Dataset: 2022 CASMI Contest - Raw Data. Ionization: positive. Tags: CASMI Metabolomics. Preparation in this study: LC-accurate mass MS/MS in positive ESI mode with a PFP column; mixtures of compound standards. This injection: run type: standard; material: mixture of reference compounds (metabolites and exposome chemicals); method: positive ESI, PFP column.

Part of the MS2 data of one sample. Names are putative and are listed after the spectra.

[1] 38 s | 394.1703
strong (>30%): 81.0699 [C6H9+] 109.0647 [C7H9O+] 137.0596 [C8H9O2+]
medium (5-30%): 69.0335 [C4H5O+] 79.0542 [C6H7+] 85.0284 [C4H5O2+] 91.0542 [C7H7+] 93.0699 105.0699 107.0854 151.0753 [C9H11O2+] 155.0701 [C8H11O3+]
weak (<5%): 95.0492 [C6H7O+] 141.0908 [C8H13O2+]
[2] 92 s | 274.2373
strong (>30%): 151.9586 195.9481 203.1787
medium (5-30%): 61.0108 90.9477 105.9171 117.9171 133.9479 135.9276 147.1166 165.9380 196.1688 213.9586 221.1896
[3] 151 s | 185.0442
strong (>30%): 67.0179 [C4H3O+] 116.9716 153.0181 [C7H5O4+ loss of CH4O] 171.0286 [C7H7O5+ loss of CH2]
medium (5-30%): 58.9429 68.9970 [C3HO2+] 84.9598 97.0284 [C5H5O2+ loss of C3H4O3] 117.9797 157.0106
weak (<5%): 57.9352 69.0335 125.0235 [C6H5O3+ loss of C2H4O2] 127.0387
[4] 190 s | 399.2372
strong (>30%): 97.0647 [C6H9O+] 111.0803 [C7H11O+] 189.1270 [C13H17O+] 204.1506 [C14H20O+•] 219.1740 [C15H23O+]
medium (5-30%): 93.0698 [C7H9+] 105.0699 [C8H9+] 107.0854 [C8H11+] 109.1010 [C8H13+] 121.1010 [C9H13+] 135.0803 [C9H11O+] 135.1166 [C10H15+] 147.1167 [C11H15+] 163.1113 [C11H15O+]
[5] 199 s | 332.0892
strong (>30%): 169.0047 [C8H6ClO2+] 196.9998 [C9H6ClO3+] 210.9787
medium (5-30%): 154.9888 [C7H4ClO2+] 159.0802 [C11H11O+] 169.0647 [C12H9O+] 181.0051 [C9H6ClO2+] 184.9998 [C8H6ClO3+] 188.0831 [C9H15ClNO+] 197.0593 [C13H9O2+] 198.0675 [C10H13ClNO+] 199.0154 [C9H8ClO3+] 208.9996 227.0105 [C10H8ClO4+]
[6] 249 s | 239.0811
strong (>30%): 179.0601 [C12H7N2+ loss of C2H4O2]
medium (5-30%): 181.0757 [C12H9N2+ loss of C2H2O2] 197.0706 [C12H9N2O+ loss of C2H2O] 207.0549 [C13H7N2O+ loss of CH4O] 225.0655 [C13H9N2O2+ loss of CH2]
[7] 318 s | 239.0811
strong (>30%): 179.0603 [C12H7N2+ loss of C2H4O2]
medium (5-30%): 181.0756 [C12H9N2+ loss of C2H2O2] 197.0712 [C12H9N2O+ loss of C2H2O] 207.0556 [C13H7N2O+ loss of CH4O] 225.0664 [C13H9N2O2+ loss of CH2]
weak (<5%): 51.9473 56.0063 220.1203 220.1431
[8] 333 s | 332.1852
strong (>30%): 182.0446 [C8H8NO4+] 210.0759 [C10H12NO4+] 304.1902 [C18H26NO3+ loss of CO] 332.1852 [C19H26NO4+ precursor]
medium (5-30%): 81.0699 [C6H9+] 93.0699 [C7H9+] 107.0855 [C8H11+] 112.0392 [C5H6NO2+] 135.1166 [C10H15+] 140.0341 [C6H6NO3+] 149.1324 [C11H17+] 154.0497 [C7H8NO3+] 277.1307 [C15H19NO4+•] 314.1747 [C19H24NO3+ loss of H2O]
[9] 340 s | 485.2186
strong (>30%): 69.0699 [C5H9+] 130.0650 [C9H8N+] 312.1126 [C20H14N3O+] 313.1080 [C19H13N4O+]
medium (5-30%): 120.0443 [C7H6NO+] 145.0396 [C8H5N2O+] 163.0499 [C8H7N2O2+] 173.0708 [C10H9N2O+] 183.0905 198.0658 [C11H8N3O+] 212.0817 [C12H10N3O+] 286.0973 [C18H12N3O+] 339.1242 [C21H15N4O+] 357.1341 [C21H17N4O2+]

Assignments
1 (394.1703): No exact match. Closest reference: a known compound, COc1c(CCC(=O)O)cccc1OC1OC(CO)C(O)C(O)C1O ([M+NH4]+ 376.1602), shifted by +18.0106 (+H2O). Ion formula C16H28NO10+. The link is tentative.
2 (274.2373): No annotation.
3 (185.0442): Ion C8H9O5+, likely [M+H]+ of C8H8O5; structure open.
Candidates for C8H8O5 [M+H]+, with the chance of each: Methyl 2,4,6-trihydroxybenzoate, COC(=O)c1c(O)cc(O)cc1O 17%; not listed 83%
4 (399.2372): Ion formula C21H35O7+; adduct and structure open.
5 (332.0892): Ion C14H19ClNO6+, likely [M+NH4]+ of C14H15ClO6; structure open.
Candidates for C14H15ClO6 [M+NH4]+, with the chance of each: CC(O)CC(O)Cc1cc2c(Cl)c(O)cc(O)c2c(=O)o1 10%; not listed 90%
6 (239.0811): Ion formula C14H11N2O2+; adduct and structure open.
7 (239.0811): Ion formula C14H11N2O2+; adduct and structure open. Confidence 1.00.
8 (332.1852): Ion formula C19H26NO4+; adduct and structure open. Confidence 1.00.
9 (485.2186): Ion C28H29N4O4+, likely [M+H]+ of C28H28N4O4; structure open. Likely class: Indoles and derivatives. Confidence 0.99.
Candidates for C28H28N4O4 [M+H]+, with the chance of each: 5-N-Acetyl-15b-hydroxyardeemin, C=CC(C)(C)C12CC3(O)c4nc5ccccc5c(=O)n4C(C)C(=O)N3C1N(C(C)=O)c1ccccc12 18%; 5-N-acetyl-16alpha-hydroxyardeemin, C=CC(C)(C)C12c3ccccc3N(C(C)=O)C1N1C(=O)C(C)n3c(nc4ccccc4c3=O)C1C2O 4%; not listed 78%
